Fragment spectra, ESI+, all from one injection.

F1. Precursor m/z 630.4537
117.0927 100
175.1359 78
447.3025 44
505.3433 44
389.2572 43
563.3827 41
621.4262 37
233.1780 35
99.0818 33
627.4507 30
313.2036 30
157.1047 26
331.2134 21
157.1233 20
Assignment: Composition C32H65NNaO9+; not identified further. Another ion of the same compound would help confirm this. Estimated probability 0.93. RT 8.6 min.
Fragment ions: 505.3433: C26H49O9+ (loss of C6H16NNa); 389.2572: C20H37O7+; 313.2036: C17H29O5+; 157.1233: C9H17O2+; 117.0927: C6H13O2+; 99.0818: C6H11O+

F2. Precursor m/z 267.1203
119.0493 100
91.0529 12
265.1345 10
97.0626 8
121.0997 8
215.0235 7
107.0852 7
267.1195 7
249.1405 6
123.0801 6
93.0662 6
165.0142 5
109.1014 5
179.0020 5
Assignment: Composition C14H19O5+; not identified further. Estimated probability 0.98. RT 5.9 min.
Fragment ions: 123.0801: C8H11O+ (loss of C6H8O4); 121.0997: C9H13+ (loss of C5H6O5); 119.0493: C8H7O+ (loss of C6H12O4); 109.1014: C8H13+ (loss of C6H6O5); 107.0852: C8H11+ (loss of C6H8O5); 91.0529: C7H7+ (loss of C7H12O5)

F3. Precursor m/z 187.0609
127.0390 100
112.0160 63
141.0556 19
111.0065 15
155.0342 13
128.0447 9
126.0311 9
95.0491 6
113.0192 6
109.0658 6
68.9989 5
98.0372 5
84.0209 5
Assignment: Ion C8H11O5+, likely [M+H]+ of C8H10O5; structure open. Estimated probability 0.94. RT 1.8 min.
Structure candidates for C8H10O5 [M+H]+, most likely first: COC1=CC(=O)C(OC)(OC)C1=O (in silico): 0.09; COC1=CC(=O)C(O)C(OC)C1=O (in silico): 0.03; other: 0.88
Fragment ions: 155.0342: C7H7O4+ (loss of CH4O); 141.0556: C7H9O3+ (loss of CH2O2); 127.0390: C6H7O3+ (loss of C2H4O2); 111.0065: C5H3O3+ (loss of C3H8O2); 109.0658: C7H9O+ (loss of CH2O4); 95.0491: C6H7O+ (loss of C2H4O4); 68.9989: C3HO2+ (loss of C5H10O3)

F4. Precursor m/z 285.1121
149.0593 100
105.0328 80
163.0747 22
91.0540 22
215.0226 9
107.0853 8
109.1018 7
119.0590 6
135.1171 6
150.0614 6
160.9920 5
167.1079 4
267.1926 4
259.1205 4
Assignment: Ion C17H17O4+, likely [M+H]+ of C17H16O4; structure open. Estimated probability 0.97. RT 5.6 min.
Structure candidates for C17H16O4 [M+H]+, most likely first: 2-(2-phenylacetyl)oxyethyl benzoate, O=C(Cc1ccccc1)OCCOC(=O)c1ccccc1: 0.46; other: 0.54
Fragment ions: 163.0747: C10H11O2+ (loss of C7H6O2); 149.0593: C9H9O2+ (loss of C8H8O2); 107.0853: C8H11+ (loss of C9H6O4); 105.0328: C7H5O+ (loss of C10H12O3); 91.0540: C7H7+ (loss of C10H10O4)

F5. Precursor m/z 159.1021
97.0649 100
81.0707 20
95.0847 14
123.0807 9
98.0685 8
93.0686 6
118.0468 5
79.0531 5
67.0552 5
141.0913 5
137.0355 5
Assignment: Ion C8H15O3+, likely [M+H]+ of C8H14O3; structure open. Estimated probability 0.91. RT 1.1 min.
Fragment ions: 141.0913: C8H13O2+ (loss of H2O); 123.0807: C8H11O+ (loss of 2 H2O); 97.0649: C6H9O+ (loss of C2H6O2); 95.0847: C7H11+ (loss of CH2O2 + H2O); 93.0686: C7H9+ (loss of CH6O3); 81.0707: C6H9+ (loss of C2H6O3); 79.0531: C6H7+ (loss of C2H8O3); 67.0552: C5H7+ (loss of C3H8O3)

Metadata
Source: Homo sapiens
MS platform: maXis
Preparation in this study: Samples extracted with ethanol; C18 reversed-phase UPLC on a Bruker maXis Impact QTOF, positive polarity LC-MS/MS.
Run details: clinical group: healthy late preterm infant; method: C18 RP-UPLC maXis Impact positive mode; material: oral cavity swab
Repository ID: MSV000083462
